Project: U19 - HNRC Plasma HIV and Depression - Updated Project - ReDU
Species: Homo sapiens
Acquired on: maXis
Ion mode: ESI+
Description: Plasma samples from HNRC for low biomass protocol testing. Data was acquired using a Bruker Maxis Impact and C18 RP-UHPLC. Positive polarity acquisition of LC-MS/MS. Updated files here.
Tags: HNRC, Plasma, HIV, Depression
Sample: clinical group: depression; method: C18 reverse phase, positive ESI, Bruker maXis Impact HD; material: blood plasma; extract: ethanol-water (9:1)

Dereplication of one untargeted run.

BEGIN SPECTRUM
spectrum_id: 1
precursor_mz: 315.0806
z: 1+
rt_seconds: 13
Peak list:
80.9475 6
82.9447 2
124.0373 1
132.0676 1
135.0021 1
137.1048 1
138.0519 1 "C5H9NNaO2+"
138.9072 1
140.9040 1
154.0117 3 "C4H5NNaO4+"
156.0272 1 "C4H7NNaO4+"
156.9342 1
160.0611 1
182.0427 23 "C6H9NNaO4+"
183.0486 1
203.0520 1
211.0696 1
239.0644 4
256.0678 1
257.0749 15
258.0826 1
315.0804 100 "C10H16N2NaO8+ precursor"
END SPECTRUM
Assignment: C10H16N2O8, [M+Na]+: EDTA or an isomer (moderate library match). O=C(O)CN(CCN(CC(=O)O)CC(=O)O)CC(=O)O

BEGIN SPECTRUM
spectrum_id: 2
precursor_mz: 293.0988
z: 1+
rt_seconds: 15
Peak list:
74.0597 4 "C3H8NO+"
86.0598 12 "C4H8NO+"
88.0389 6 "C3H6NO2+"
102.0548 6 "C4H8NO2+"
104.0702 3 "C4H10NO2+"
114.0549 22 "C5H8NO2+"
115.0582 1
132.0657 100 "C5H10NO3+"
133.0689 6
160.0610 47 "C6H10NO4+ (piece *CCN(CC(=O)O)CC(=O)O)"
161.0640 3
END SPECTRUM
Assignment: C10H16N2O8, seen as [M+H]+. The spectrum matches EDTA, O=C(O)CN(CCN(CC(=O)O)CC(=O)O)CC(=O)O (MSI level 2).

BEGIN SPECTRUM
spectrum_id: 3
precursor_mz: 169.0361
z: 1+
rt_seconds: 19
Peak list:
68.0243 3
69.0079 7 "C2HN2O+"
70.0395 21
81.9593 4
96.0194 68 "C3H2N3O+ (loss of C2H3NO2)"
97.0173 3
98.0345 32 "C3H4N3O+ (loss of C2HNO2)"
99.0203 3 "C3H3N2O2+ (loss of C2H2N2O)"
109.0010 4
110.9746 7
123.0292 9 "C4H3N4O+ (loss of CH2O2)"
124.0139 25 "C4H2N3O2+ (loss of CH3NO)"
126.0302 71 "C4H4N3O2+ (loss of HNCO)"
127.0325 4
128.9875 3
130.0519 3
141.0405 100 "C4H5N4O2+ (loss of CO)"
142.0444 6
151.0257 10 "C5H3N4O2+ (loss of H2O)"
152.0091 84
153.0098 7
169.0366 62 "C5H5N4O3+ precursor"
END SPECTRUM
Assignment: Neutral formula C5H4N4O3 ([M+H]+); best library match Uric acid, SMILES O=c1[nH]c(=O)c2[nH]c(=O)[nH]c2[nH]1.

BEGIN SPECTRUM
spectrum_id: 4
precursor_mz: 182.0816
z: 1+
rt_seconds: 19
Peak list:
77.0382 3 "C6H5+ phenyl"
91.0539 100 "C7H7+ benzyl/tropylium"
92.0569 10
95.0491 36 "C6H7O+ (piece *c1ccc(O)cc1)"
96.0527 4
97.9681 1
103.0541 3 "C8H7+ (loss of CH5NO3)"
105.0424 2
107.0497 19 "C7H7O+ hydroxybenzyl"
108.0516 2
109.0653 3 "C7H9O+ (piece *Cc1ccc(O)cc1)"
117.0578 2
118.0655 6 "C8H8N+ (loss of CH2O2 + H2O)"
119.0491 61 "C8H7O+ (loss of CH5NO2)"
120.0523 6
121.0629 2
123.0441 49 "C7H7O2+ (loss of C2H5NO)"
124.0479 5
136.0756 70 "C8H10NO+ tyrosine immonium"
137.0791 8
147.0439 9 "C9H7O2+ (loss of H2O + NH3)"
165.0553 3 "C9H9O3+ (loss of NH3)"
END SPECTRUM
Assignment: [M+H]+ of Tyrosine (C9H11NO3); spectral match. c1cc(CC(N)C(=O)O)ccc1O

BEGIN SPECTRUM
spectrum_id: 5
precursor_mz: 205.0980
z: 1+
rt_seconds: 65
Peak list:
91.0542 10 "C7H7+"
115.0541 18 "C9H7+ (loss of C2H6N2O2)"
116.0599 2
117.0595 12
118.0649 100 "C8H8N+ (piece *c1c[nH]c2ccccc12)"
119.0683 9
130.0658 16 "C9H8N+ indolylmethyl (quinolinium)"
131.0705 2
132.0810 26 "C9H10N+ (piece *Cc1c[nH]c2ccccc12)"
142.0654 24 "C10H8N+ (loss of CH5NO2)"
143.0732 43
144.0807 44 "C10H10N+ (loss of CH3NO2)"
145.0844 3
146.0605 97 "C9H8NO+ (loss of C2H5NO)"
147.0634 11
155.0614 2
159.0924 12 "C10H11N2+ tryptophan immonium"
160.0769 3
170.0602 17 "C11H8NO+ (loss of H2O + NH3)"
171.0643 3
188.0712 15 "C11H10NO2+ (loss of NH3)"
189.0746 3
END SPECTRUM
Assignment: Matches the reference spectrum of Tryptophan. Formula C11H12N2O2, ion [M+H]+, structure NC(Cc1c[nH]c2ccccc12)C(=O)O.

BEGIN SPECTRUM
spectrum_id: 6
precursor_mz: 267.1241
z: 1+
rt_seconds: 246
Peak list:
107.0602 8 "C6H7N2+"
160.0655 3
183.0808 5
184.0879 8 "C11H10N3+ (loss of C4H5NO)"
185.0845 3
197.0793 3
198.0918 7 "C13H12NO+ (loss of C2H3N3)"
210.0680 5 "C12H8N3O+ (loss of C3H7N)"
211.0967 4 "C12H11N4+ (loss of C3H4O)"
212.0897 4
224.1008 4
225.0810 6
226.0857 84
227.0924 49 "C12H11N4O+ (loss of C3H4)"
228.0948 4
237.0776 3 "C13H9N4O+ (loss of C2H6)"
239.0933 4 "C13H11N4O+ (loss of C2H4)"
245.0688 4
249.1099 6
251.0958 8
252.1068 4
267.1248 100 "C15H15N4O+ precursor"
END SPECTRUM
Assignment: [M+H]+ of C15H14N4O. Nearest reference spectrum Nevirapine, Cc1ccnc2c1NC(=O)c1cccnc1N2C1CC1; the fit is partial, so an isomer is as likely.

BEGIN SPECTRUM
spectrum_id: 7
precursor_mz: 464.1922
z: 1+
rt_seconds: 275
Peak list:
137.0597 21 "C8H9O2+"
203.0714 86 "C12H11O3+"
204.0767 11
205.0788 5
288.1606 100 "C17H22NO3+"
289.1643 17
END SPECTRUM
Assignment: C23H30NO9+; most likely C23H29NO9 as [M+H]+. No structure assigned. (p = 0.97).
Chance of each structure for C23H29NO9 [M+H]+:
  COc1cc(C=CC=CC(=O)N2CCCCC2)ccc1OC1OC(C(=O)O)C(O)C(O)C1O (in silico) 21%
  COc1ccc(C=CC=CC(=O)N2CCCCC2)cc1OC1OC(C(=O)O)C(O)C(O)C1O (in silico) 3%
  not listed 76%

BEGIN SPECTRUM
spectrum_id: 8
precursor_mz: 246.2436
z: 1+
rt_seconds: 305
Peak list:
70.0682 3
88.0753 13
102.0914 4
105.0687 2
106.0852 9
124.0868 3
150.9759 1
184.2046 3 "C12H26N+ (loss of C2H6O2)"
202.2157 4 "C12H28NO+ (loss of C2H4O)"
203.2230 2
228.2335 24 "C14H30NO+ (loss of H2O)"
229.2341 1
246.2433 100 "C14H32NO2+ precursor"
END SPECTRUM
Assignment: The ion is C14H32NO2+. (p = 1.00)

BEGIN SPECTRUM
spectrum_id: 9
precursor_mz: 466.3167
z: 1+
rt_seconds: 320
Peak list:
143.0870 10 "C11H11+"
157.0997 10 "C12H13+"
158.0818 27 "C7H12NO3+"
159.1185 16
197.1344 11
199.1467 15 "C15H19+"
209.1319 17 "C16H17+"
211.1481 15 "C16H19+"
213.1636 21 "C16H21+"
215.1810 10
225.1665 13
227.1433 33 "C16H19O+"
239.1809 14 "C18H23+"
293.2318 10
295.2400 13
319.2429 43 "C24H31+"
320.2437 10
337.2548 61 "C24H33O+"
338.2538 22 "C16H36NO6+"
355.2610 10
412.2859 100 "C26H38NO3+ (loss of 3 H2O)"
413.2900 36
END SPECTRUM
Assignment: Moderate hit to glycocholic acid, CC(CCC(O)=NCC(=O)O)C1CCC2C3C(O)CC4CC(O)CCC4(C)C3CC(O)C12C; C26H43NO6 as [M+H]+. The formula is firmer than the structure. Alternative with the same formula: glycohyocholic acid (CC(CCC(=O)NCC(=O)O)C1CCC2C3C(O)C(O)C4CC(O)CCC4(C)C3CCC12C).

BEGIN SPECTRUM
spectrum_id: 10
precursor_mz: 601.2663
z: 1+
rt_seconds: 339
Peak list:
243.1118 5 "C14H15N2O2+"
271.1411 8 "C11H19N4O4+"
285.1213 12
286.1260 2
299.1405 100
300.1428 25
301.1501 4 "C12H21N4O5+"
302.1553 2
303.1342 8 "C16H19N2O4+"
END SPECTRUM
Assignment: The ion is C33H37N4O7+. Likely class: Tetrapyrroles and derivatives. (p = 0.95)

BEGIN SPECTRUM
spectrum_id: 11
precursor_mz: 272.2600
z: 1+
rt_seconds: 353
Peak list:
86.0579 3
100.0758 14 "C5H10NO+"
158.9264 2
212.2389 2
254.2487 100 "C16H32NO+ (loss of H2O)"
255.2523 12
256.2647 4
272.2580 17 "C16H34NO2+ precursor"
END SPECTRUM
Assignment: C16H34NO2+; most likely C16H33NO2 as [M+H]+. No structure assigned. (p = 0.81).
Chance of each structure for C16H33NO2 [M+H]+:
  CCCCCCCCCCCCN1CCOC(O)C1 (in silico) 11%
  not listed 89%

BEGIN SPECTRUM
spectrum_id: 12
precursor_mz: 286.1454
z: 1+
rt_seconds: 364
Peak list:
109.0633 4
115.0537 25 "C9H7+"
131.0004 5
135.0445 39 "C8H7O2+"
137.0516 4
143.0486 37 "C10H7O+"
149.0119 5
151.1008 10
171.0439 39 "C11H7O2+"
173.0570 7
201.0553 100 "C12H9O3+ (piece *C(=O)C=CC=Cc1ccc2c(c1)OCO2)"
202.0580 16
286.1440 18 "C17H20NO3+ precursor"
END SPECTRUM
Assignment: Neutral formula C17H19NO3 ([M+H]+); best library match Piperine, SMILES O=C(C=CC=Cc1ccc2c(c1)OCO2)N1CCCCC1.

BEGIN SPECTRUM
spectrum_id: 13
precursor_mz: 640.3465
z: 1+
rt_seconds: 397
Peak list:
122.0599 15 "C7H8NO+"
133.1020 5 "C10H13+"
152.0707 13 "C8H10NO2+"
170.0785 5
188.0945 41
206.1024 9 "C8H16NO5+"
220.0387 6
276.0638 9
294.0728 13 "C10H17NO7P+"
337.2740 100 "C21H37O3+"
338.2788 34
538.2893 15
539.2938 11
556.3035 37 "C28H47NO8P+ (loss of CH8O4)"
557.3049 14
558.3077 5
586.3198 9
587.3203 7 "C26H52O12P+ (loss of C3H3N)"
602.0189 7
END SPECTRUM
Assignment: C29H55NO12P+; most likely C29H54NO12P as [M+H]+. No structure assigned. (p = 0.97).
Chance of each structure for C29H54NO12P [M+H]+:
  CCCCCC=CCC=CCCCCCCCC(=O)OCC(O)COP(=O)(O)OCCNCC1(O)OCC(O)C(O)C1O 44%
  CCCCCC=CCC=CCCCCCCCC(=O)OC(CO)COP(=O)(O)OCCNCC1(O)OCC(O)C(O)C1O 27%
  Hexosyl LPE 18:2, CCCCCC=CCC=CCCCCCCCC(=O)OC(CO)COP(=O)(O)OCCNC1OC(CO)C(O)C(O)C1O 6%
  not listed 23%

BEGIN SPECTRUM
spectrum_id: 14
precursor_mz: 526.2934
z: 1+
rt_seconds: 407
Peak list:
79.0554 8 "C6H7+"
93.0691 10 "C7H9+"
95.0854 7 "C7H11+"
105.0727 6
119.0864 7 "C9H11+"
131.0854 10 "C10H11+"
145.1023 7 "C11H13+"
145.9967 6
147.0808 7 "C10H11O+"
176.9864 9
202.1686 6
355.2816 6 "C21H39O4+"
361.2763 11
385.2750 50 "C25H37O3+"
386.2784 21
401.2700 13
463.2218 22 "C25H36O6P+ (loss of C2H9NO)"
464.2219 6 "C24H35NO6P+ (loss of C3H10O)"
473.1991 6
481.2337 100 "C25H38O7P+ (loss of C2H7N)"
482.2372 18
524.2784 16
END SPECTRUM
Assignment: Fragments are those of a lysophosphatidylethanolamine. Mass fits LPE 22:6, C27H44NO7P, as [M+H]+.

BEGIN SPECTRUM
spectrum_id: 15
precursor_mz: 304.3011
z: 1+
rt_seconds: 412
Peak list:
65.0396 2
91.0543 98 "C7H7+"
92.0571 9
93.0623 1
136.1122 2
212.2378 100 "C14H30N+ (loss of C7H8)"
213.2419 13
304.3017 74 "C21H38N+ precursor"
END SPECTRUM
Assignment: Benzododecinium, CCCCCCCCCCCC[N+](C)(C)Cc1ccccc1 or a close isomer (C21H38N, [M]+). (p = 0.96).
Chance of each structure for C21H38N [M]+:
  Benzododecinium, CCCCCCCCCCCC[N+](C)(C)Cc1ccccc1 96%
  not listed 4%

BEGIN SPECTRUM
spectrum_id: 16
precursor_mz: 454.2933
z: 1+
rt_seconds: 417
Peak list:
81.0698 3
95.0852 4 "C7H11+"
98.9838 8 "H4O4P+"
109.1022 2
123.1187 3
155.0100 6 "C3H8O5P+"
282.2810 13 "C18H36NO+"
313.2744 100 "C19H37O3+"
314.2765 27
315.2838 5
END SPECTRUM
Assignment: Lipid: LPE 16:0 (C21H44NO7P, [M+H]+). The spectrum gives chain length, not branching or attachment site.

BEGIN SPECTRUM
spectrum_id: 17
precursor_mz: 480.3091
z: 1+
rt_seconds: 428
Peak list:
81.0699 4
83.0862 4 "C6H11+"
85.0999 4
93.0698 4
95.0855 6 "C7H11+"
121.0980 4
123.1176 4
135.1157 8 "C10H15+"
173.0212 5 "C3H10O6P+"
216.0674 4
308.2945 26 "C20H38NO+"
309.2997 6
339.2905 100 "C21H39O3+"
340.2955 30
341.3039 4 "C21H41O3+"
421.2023 6
END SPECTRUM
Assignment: Fragments are those of a lysophosphatidylethanolamine. Mass fits LPE 18:1, C23H46NO7P, as [M+H]+.

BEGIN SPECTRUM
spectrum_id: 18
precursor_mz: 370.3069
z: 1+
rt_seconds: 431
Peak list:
90.0544 24 "C3H8NO2+"
114.0661 8 "C4H8N3O+"
132.0769 100 "C4H10N3O2+"
132.1173 3
133.0801 3
256.2657 5 "C16H34NO+"
257.2670 2
370.3083 10 "C20H40N3O3+ precursor"
END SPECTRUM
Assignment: C20H40N3O3+; most likely C20H39N3O3 as [M+H]+. No structure assigned. (p = 0.98)

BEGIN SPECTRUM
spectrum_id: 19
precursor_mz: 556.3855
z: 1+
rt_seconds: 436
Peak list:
120.0450 9 "C7H6NO+"
125.0471 70
126.0539 12 "C6H8NO2+"
132.1033 9 "C6H14NO2+"
138.0543 13 "C7H8NO2+"
143.0607 10
184.0616 11 "C8H10NO4+"
194.1186 74 "C11H16NO2+"
210.1123 12 "C11H16NO3+"
212.1301 38 "C11H18NO3+"
222.1121 14 "C12H16NO3+"
230.1402 22 "C11H20NO4+"
240.1234 100 "C12H18NO4+"
258.1340 55 "C12H20NO5+"
276.1451 26 "C12H22NO6+"
474.3539 10
492.3688 70 "C29H50NO5+ (loss of CH2O2 + H2O)"
493.3716 26
520.3657 71 "C30H50NO6+ (loss of 2 H2O)"
521.3658 30
538.3776 54 "C30H52NO7+ (loss of H2O)"
539.3810 26
END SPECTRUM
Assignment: C30H54NO8+; most likely C30H53NO8 as [M+H]+. No structure assigned. (p = 0.93)

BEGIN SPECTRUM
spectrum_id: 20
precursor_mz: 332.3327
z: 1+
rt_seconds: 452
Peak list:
91.0539 69 "C7H7+"
92.0580 4
174.0445 3
185.1019 3
240.2694 100 "C16H34N+ (loss of C7H8)"
241.2719 19
332.3319 76 "C23H42N+ precursor"
END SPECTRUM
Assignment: Benzyl-dimethyl-tetradecylammonium, CCCCCCCCCCCCCC[N+](C)(C)Cc1ccccc1 or a close isomer (C23H42N, [M]+). (p = 0.97).
Chance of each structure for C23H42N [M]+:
  Benzyl-dimethyl-tetradecylammonium, CCCCCCCCCCCCCC[N+](C)(C)Cc1ccccc1 97%
  not listed 3%

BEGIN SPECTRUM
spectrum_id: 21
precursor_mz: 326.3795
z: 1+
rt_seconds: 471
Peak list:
77.0044 1
85.1012 1
184.2065 2 "C12H26N+"
186.2228 26 "C12H28N+"
187.2259 3
326.3791 100 "C22H48N+ precursor"
END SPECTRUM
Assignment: Didecyl-dimethylammonium, CCCCCCCCCC[N+](C)(C)CCCCCCCCCC or a close isomer (C22H48N, [M]+). Likely class: Organonitrogen compounds. (p = 0.96).
Chance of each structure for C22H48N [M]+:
  Didecyl-dimethylammonium, CCCCCCCCCC[N+](C)(C)CCCCCCCCCC 96%
  not listed 4%

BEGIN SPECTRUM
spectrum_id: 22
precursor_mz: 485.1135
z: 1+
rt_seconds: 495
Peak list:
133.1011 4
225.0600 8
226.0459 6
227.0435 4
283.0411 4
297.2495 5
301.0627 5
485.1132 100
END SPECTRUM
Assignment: The ion is C23H21F3N2NaO3S+. Another ion of the same compound would help confirm this. (p = 0.90)

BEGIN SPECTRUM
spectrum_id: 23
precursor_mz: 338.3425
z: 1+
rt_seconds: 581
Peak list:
69.0691 39 "C5H9+"
83.0851 90 "C6H11+"
93.0694 46 "C7H9+"
95.0851 71 "C7H11+"
97.0649 45 "C6H9O+"
97.1008 100 "C7H13+"
100.0750 55 "C5H10NO+"
107.0850 59 "C8H11+"
109.1008 45 "C8H13+"
111.0804 36 "C7H11O+"
111.1170 46 "C8H15+"
114.0909 44 "C6H12NO+"
121.1013 87 "C9H13+"
125.0961 35 "C8H13O+"
128.1071 45 "C7H14NO+"
135.1167 100 "C10H15+"
139.1120 39 "C9H15O+"
149.1324 67 "C11H17+"
163.1487 45 "C12H19+"
303.3040 53 "C22H39+ (loss of H2O + NH3)"
321.3154 44 "C22H41O+ (loss of NH3)"
338.3416 72 "C22H44NO+ precursor"
END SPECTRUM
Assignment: The ion is C22H44NO+. (p = 1.00)

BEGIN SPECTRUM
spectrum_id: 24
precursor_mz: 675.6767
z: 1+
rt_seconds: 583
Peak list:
95.0850 3
97.1012 5 "C7H13+"
111.1162 4 "C8H15+"
114.0919 4
121.1004 3
128.1071 5 "C7H14NO+"
135.1171 5 "C10H15+"
139.1115 4
142.1241 3
149.1331 5 "C11H17+"
156.1396 3
163.1495 3
170.1548 3
226.2182 3
268.2643 3
303.3058 14 "C22H39+"
304.3094 3
321.3152 28 "C22H41O+"
322.3191 6
338.3426 100 "C22H44NO+"
339.3461 25
340.3487 3
END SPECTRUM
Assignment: The ion is C44H87N2O2+. Likely class: Fatty Acyls. (p = 0.99)

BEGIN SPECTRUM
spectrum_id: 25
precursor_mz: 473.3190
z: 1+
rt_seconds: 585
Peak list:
162.9083 7
184.8906 5
249.0693 27
250.0718 3
305.1310 56 "C17H22O3P+"
306.1341 10
361.1942 100 "C21H30O3P+"
362.1970 28
363.2074 3
417.2588 12 "C25H38O3P+ (loss of C4H8)"
418.2550 5
471.3684 4
END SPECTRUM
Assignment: C29H46O3P+; most likely C29H45O3P as [M+H]+. No structure assigned. (p = 0.94).
Chance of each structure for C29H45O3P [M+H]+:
  CC(C)(C)c1ccc(OP(C)(=O)Oc2ccc(C(C)(C)C)cc2C(C)(C)C)c(C(C)(C)C)c1 25%
  bis(2,4-ditert-butylphenyl) methyl phosphite, COP(Oc1ccc(C(C)(C)C)cc1C(C)(C)C)Oc1ccc(C(C)(C)C)cc1C(C)(C)C 14%
  Cc1cc(C(C)(C)C)c(OP(O)Oc2ccc(C(C)(C)C)cc2C(C)(C)C)c(C(C)(C)C)c1 11%
  not listed 50%
